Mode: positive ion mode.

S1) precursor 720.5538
strong (>30%): 184.072 [C5H15NO4P+] 577.519 [C37H69O4+ loss of C2H10NO4P] 720.555 [C39H79NO8P+ precursor]
medium (5-30%): 124.996 578.524 [C33H73NO4P+ loss of C6H6O4] 718.542
weak (<5%): 185.076 364.259 579.523 717.545
Annotation: Level 3: PC 31:0 | C39H78NO8P | [M+H]+. Sum composition; the individual chains are not resolved. RT 12.9 min.

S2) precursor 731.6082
strong (>30%): 184.072 [C5H15NO4P+]
medium (5-30%): 185.073 731.600
weak (<5%): 86.093 124.999 728.517 729.526
Annotation: sphingomyelin; SM 36:1;O2; C41H83N2O6P; [M+H]+. Sum composition; the individual chains are not resolved. RT 13.1 min.

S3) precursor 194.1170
strong (>30%): 135.043 [C8H7O2+ loss of C3H9N] 194.116 [C11H16NO2+ precursor]
medium (5-30%): 133.929 135.072 192.161
Annotation: Composition C11H16NO2+; not identified further. RT 13.2 min.

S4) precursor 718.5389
strong (>30%): 184.072 [C5H15NO4P+] 577.518 [C37H69O4+ loss of C2H8NO4P] 578.523 718.536 [C39H77NO8P+ precursor]
weak (<5%): 83.085 121.100 185.078 265.251 [C18H33O+] 282.279 308.293 [C20H38NO+] 454.292 579.524 715.500 716.534
Annotation: Composition C39H77NO8P+; not identified further. Likely class: Glycerophospholipids. RT 12.9 min.

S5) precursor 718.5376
strong (>30%): 184.072 [C5H15NO4P+] 577.519 [C37H69O4+ loss of C2H8NO4P] 578.522 718.539 [C39H77NO8P+ precursor]
medium (5-30%): 265.251 [C18H33O+] 579.532 [C37H71O4+ loss of C2H6NO4P]
weak (<5%): 86.094 121.102 125.001 239.236 [C16H31O+] 266.254 575.499 715.484 715.543
Annotation: Composition C39H77NO8P+; not identified further. Likely class: Glycerophospholipids. RT 12.9 min.

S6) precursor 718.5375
strong (>30%): 577.518 [C37H69O4+ loss of C2H8NO4P] 578.523 718.535 [C39H77NO8P+ precursor]
medium (5-30%): 184.072 [C5H15NO4P+] 579.523
weak (<5%): 123.113 239.235 [C16H31O+] 308.291 313.272 339.286
Annotation: Composition C39H77NO8P+; not identified further. Likely class: Glycerophospholipids. RT 13.0 min.

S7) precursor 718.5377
strong (>30%): 184.071 577.518 [C37H69O4+ loss of C2H8NO4P] 578.524
medium (5-30%): 579.522 718.533 [C39H77NO8P+ precursor]
weak (<5%): 247.239 265.244 308.297 313.273 339.288 577.426 715.515 716.551
Annotation: Composition C39H77NO8P+; not identified further. Likely class: Glycerophospholipids. RT 13.0 min.

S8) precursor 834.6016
strong (>30%): 184.072 [C5H15NO4P+] 834.598 [C48H85NO8P+ precursor]
medium (5-30%): 146.979 185.075 649.520 832.582
weak (<5%): 207.998 577.520 627.525 650.525 651.533 652.541 773.512 774.513
Annotation: [M+H]+ of PC 40:6, C48H84NO8P. RT 13.2 min.

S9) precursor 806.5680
strong (>30%): 184.072 [C5H15NO4P+] 806.567 [C46H81NO8P+ precursor]
medium (5-30%): 86.096 [C5H12N+] 146.980 601.515 623.501 624.507 747.490 [C43H72O8P+ loss of C3H9N] 748.501
weak (<5%): 602.519 627.540 628.533 749.503 804.547
Annotation: C46H81NO8P+; most likely C46H80NO8P as [M+H]+. No structure assigned. RT 12.9 min.

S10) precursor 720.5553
strong (>30%): 184.072 [C5H15NO4P+] 577.517 [C37H69O4+ loss of C2H10NO4P] 720.553 [C39H79NO8P+ precursor]
medium (5-30%): 185.076 578.521 718.539
weak (<5%): 124.996 308.292 579.521 580.521
Annotation: Fragments are those of a phosphatidylcholine. Mass fits PC 31:0, C39H78NO8P, as [M+H]+. RT 12.9 min.

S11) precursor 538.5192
strong (>30%): 264.267 [C18H34N+] 520.508 [C34H66NO2+ loss of H2O]
medium (5-30%): 252.267 [C17H34N+] 265.271 282.276 [C18H36NO+] 521.510
weak (<5%): 256.266 257.266 266.271 283.275 502.497 536.538
Annotation: ceramide; Cer 18:1;O2/16:0; C34H67NO3; [M+H]+. RT 13.0 min.

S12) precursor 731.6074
strong (>30%): 184.072 [C5H15NO4P+]
medium (5-30%): 124.998 [C4HN2O3+] 731.610 [C41H84N2O6P+ precursor]
weak (<5%): 86.095 166.066 185.074 494.295 551.520 589.526 728.501
Annotation: sphingomyelin; SM 36:1;O2; C41H83N2O6P; [M+H]+. RT 13.1 min.

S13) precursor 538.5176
strong (>30%): 264.267 [C18H34N+] 520.508 [C34H66NO2+ loss of H2O]
medium (5-30%): 252.268 [C17H34N+] 265.270 282.279 [C18H36NO+] 502.493 521.512
weak (<5%): 253.270 256.263 283.280 503.499 520.451 522.512
Annotation: Head-group and chain ions give ceramide: Cer 18:1;O2/16:0, C34H67NO3, [M+H]+. RT 13.1 min.

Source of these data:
MS platform: maXis
Run type: blank
Data set: CalTech murine model autism study
